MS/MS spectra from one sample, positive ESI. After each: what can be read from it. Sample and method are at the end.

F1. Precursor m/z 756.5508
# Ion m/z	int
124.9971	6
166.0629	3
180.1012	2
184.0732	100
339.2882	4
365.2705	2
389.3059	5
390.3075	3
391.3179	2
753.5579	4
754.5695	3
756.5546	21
PC 34:3, C42H78NO8P, [M+H]+; phosphatidylcholine by its class-specific fragments. Only the total of carbons and double bonds is known. Observed at 602 s.
Fragment ions: 184.0732 = C5H15NO4P+ | 339.2882 = C21H39O3+ | 756.5546 = C42H79NO8P+ (precursor)

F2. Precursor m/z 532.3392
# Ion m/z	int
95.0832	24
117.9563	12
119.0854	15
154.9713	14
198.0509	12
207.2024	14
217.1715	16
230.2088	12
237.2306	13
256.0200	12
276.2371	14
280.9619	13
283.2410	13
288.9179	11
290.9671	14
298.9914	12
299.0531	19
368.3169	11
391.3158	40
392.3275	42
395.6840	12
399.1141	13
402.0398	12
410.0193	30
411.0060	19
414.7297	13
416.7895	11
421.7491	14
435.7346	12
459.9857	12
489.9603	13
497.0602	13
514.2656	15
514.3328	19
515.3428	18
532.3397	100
[M+H]+ of LPE 22:3, C27H50NO7P (rule-based lipid annotation). The chain is known only by its carbons and double bonds. Observed at 552 s.
Fragment ions: 119.0854 = C9H11+ | 198.0509 = C5H13NO5P+ | 283.2410 = C21H31+ | 368.3169 = C22H42NO3+ | 392.3275 = C21H47NO3P+ | 532.3397 = C27H51NO7P+ (precursor)

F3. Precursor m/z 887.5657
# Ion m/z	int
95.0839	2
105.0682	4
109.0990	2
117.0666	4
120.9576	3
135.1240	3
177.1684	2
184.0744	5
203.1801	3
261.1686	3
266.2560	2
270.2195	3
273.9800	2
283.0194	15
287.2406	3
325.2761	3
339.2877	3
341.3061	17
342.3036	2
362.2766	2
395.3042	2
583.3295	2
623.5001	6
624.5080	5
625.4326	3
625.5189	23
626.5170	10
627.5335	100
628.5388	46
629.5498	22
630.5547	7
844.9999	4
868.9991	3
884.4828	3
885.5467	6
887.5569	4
C47H84O13P+; most likely C47H83O13P as [M+H]+. No structure assigned. Likely class: Glycerophospholipids. Observed at 619 s.
Fragment ions: 283.0194 = C8H12O9P+ | 341.3061 = C21H41O3+ | 627.5335 = C41H71O4+ | 629.5498 = C41H73O4+ | 887.5569 = C47H84O13P+ (precursor)

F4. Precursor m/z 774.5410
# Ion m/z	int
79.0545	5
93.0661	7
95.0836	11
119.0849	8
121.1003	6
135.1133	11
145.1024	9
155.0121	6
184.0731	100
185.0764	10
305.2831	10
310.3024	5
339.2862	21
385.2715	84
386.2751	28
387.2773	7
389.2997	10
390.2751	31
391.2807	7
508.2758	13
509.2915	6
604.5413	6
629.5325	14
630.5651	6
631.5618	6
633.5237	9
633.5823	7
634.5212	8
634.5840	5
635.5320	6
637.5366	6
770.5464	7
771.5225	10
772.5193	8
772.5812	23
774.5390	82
Composition C45H77NO7P+; not identified further. Likely class: Glycerophospholipids. Observed at 674 s.
Fragment ions: 79.0545 = C6H7+ | 119.0849 = C9H11+ | 121.1003 = C9H13+ | 184.0731 = C5H15NO4P+ | 305.2831 = C21H37O+ | 339.2862 = C21H39O3+ | 631.5618 = C41H75O4+ | 633.5237 = C43H69O3+ | 774.5390 = C45H77NO7P+ (precursor)

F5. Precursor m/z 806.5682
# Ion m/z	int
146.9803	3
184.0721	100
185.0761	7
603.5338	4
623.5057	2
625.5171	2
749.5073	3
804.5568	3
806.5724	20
C46H81NO8P+; most likely C46H80NO8P as [M+H]+. No structure assigned. Likely class: Glycerophospholipids. Observed at 656 s.
Fragment ions: 184.0721 = C5H15NO4P+ | 603.5338 = C39H71O4+ | 806.5724 = C46H81NO8P+ (precursor)

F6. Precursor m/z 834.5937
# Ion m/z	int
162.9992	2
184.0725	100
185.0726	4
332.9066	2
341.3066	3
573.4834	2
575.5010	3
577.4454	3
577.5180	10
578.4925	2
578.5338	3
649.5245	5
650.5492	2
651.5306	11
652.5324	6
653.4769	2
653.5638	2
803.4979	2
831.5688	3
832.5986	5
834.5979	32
C48H85NO8P+; most likely C48H84NO8P as [M+H]+. No structure assigned. Likely class: Glycerophospholipids. Observed at 611 s.
Fragment ions: 184.0725 = C5H15NO4P+ | 577.5180 = C37H69O4+ | 834.5979 = C48H85NO8P+ (precursor)

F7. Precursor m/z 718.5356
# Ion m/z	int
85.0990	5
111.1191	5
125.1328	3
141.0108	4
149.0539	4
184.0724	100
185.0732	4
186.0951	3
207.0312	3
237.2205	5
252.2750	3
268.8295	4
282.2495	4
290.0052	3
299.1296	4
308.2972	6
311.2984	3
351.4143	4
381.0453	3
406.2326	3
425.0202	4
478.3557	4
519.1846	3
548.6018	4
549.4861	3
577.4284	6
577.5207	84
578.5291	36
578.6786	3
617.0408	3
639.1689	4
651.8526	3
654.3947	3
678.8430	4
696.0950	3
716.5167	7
Composition C39H77NO8P+; not identified further. Likely class: Glycerophospholipids. Observed at 601 s.
Fragment ions: 184.0724 = C5H15NO4P+ | 237.2205 = C16H29O+ | 577.5207 = C37H69O4+ | 578.5291 = C33H73NO4P+

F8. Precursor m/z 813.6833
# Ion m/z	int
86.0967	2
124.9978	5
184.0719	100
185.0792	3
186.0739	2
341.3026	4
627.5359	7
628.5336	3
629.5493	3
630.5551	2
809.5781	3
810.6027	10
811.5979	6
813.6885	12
Lipid: SM 42:2;O2 (C47H93N2O6P, [M+H]+). Observed at 614 s.
Fragment ions: 124.9978 = C4HN2O3+ | 184.0719 = C5H15NO4P+ | 341.3026 = C21H41O3+ | 813.6885 = C47H94N2O6P+ (precursor)

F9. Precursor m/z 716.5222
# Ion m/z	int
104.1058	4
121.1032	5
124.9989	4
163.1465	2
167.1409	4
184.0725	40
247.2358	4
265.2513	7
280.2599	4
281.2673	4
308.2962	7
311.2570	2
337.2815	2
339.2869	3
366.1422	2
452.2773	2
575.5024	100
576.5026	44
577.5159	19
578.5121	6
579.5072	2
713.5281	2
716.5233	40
Composition C39H75NO8P+; not identified further. Likely class: Glycerophospholipids. Observed at 661 s.
Fragment ions: 124.9989 = C2H6O4P+ | 184.0725 = C5H15NO4P+ | 265.2513 = C18H33O+ | 575.5024 = C37H67O4+ | 577.5159 = C37H69O4+ | 578.5121 = C36H68NO4+ | 716.5233 = C39H75NO8P+ (precursor)

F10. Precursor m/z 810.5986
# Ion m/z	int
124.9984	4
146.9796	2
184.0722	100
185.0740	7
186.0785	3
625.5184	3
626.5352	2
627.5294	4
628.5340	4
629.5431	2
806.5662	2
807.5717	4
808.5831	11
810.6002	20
C46H85NO8P+; most likely C46H84NO8P as [M+H]+. No structure assigned. Likely class: Glycerophospholipids. Observed at 641 s.
Fragment ions: 184.0722 = C5H15NO4P+ | 627.5294 = C41H71O4+ | 810.6002 = C46H85NO8P+ (precursor)

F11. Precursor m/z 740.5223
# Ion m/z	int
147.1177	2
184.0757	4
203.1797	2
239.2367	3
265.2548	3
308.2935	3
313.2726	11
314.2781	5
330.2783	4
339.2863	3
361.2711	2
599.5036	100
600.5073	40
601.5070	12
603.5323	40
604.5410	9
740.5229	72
Fragments are those of a phosphatidylethanolamine. Mass fits PE 36:4, C41H74NO8P, as [M+H]+. Only the total of carbons and double bonds is known. Observed at 630 s.
Fragment ions: 313.2726 = C19H37O3+ | 599.5036 = C39H67O4+ | 603.5323 = C39H71O4+ | 740.5229 = C41H75NO8P+ (precursor)

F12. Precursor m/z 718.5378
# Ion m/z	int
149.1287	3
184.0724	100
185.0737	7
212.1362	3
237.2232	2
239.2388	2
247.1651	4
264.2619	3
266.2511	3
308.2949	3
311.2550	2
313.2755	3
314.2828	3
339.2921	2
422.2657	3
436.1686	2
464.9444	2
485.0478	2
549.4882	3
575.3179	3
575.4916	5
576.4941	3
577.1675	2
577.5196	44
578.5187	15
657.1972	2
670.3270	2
Composition C39H77NO8P+; not identified further. Likely class: Glycerophospholipids. Observed at 642 s.
Fragment ions: 184.0724 = C5H15NO4P+ | 577.5196 = C37H69O4+

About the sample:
Sample origin: Mus musculus
Instrument: Bruker impact HD (Q-TOF)
Study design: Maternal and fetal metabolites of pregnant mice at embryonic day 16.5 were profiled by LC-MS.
Time: embryonic day 16.5
Data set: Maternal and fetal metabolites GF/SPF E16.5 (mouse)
Tags: Fetomaternal, Germ-Free, Pregnancy, Microbiome
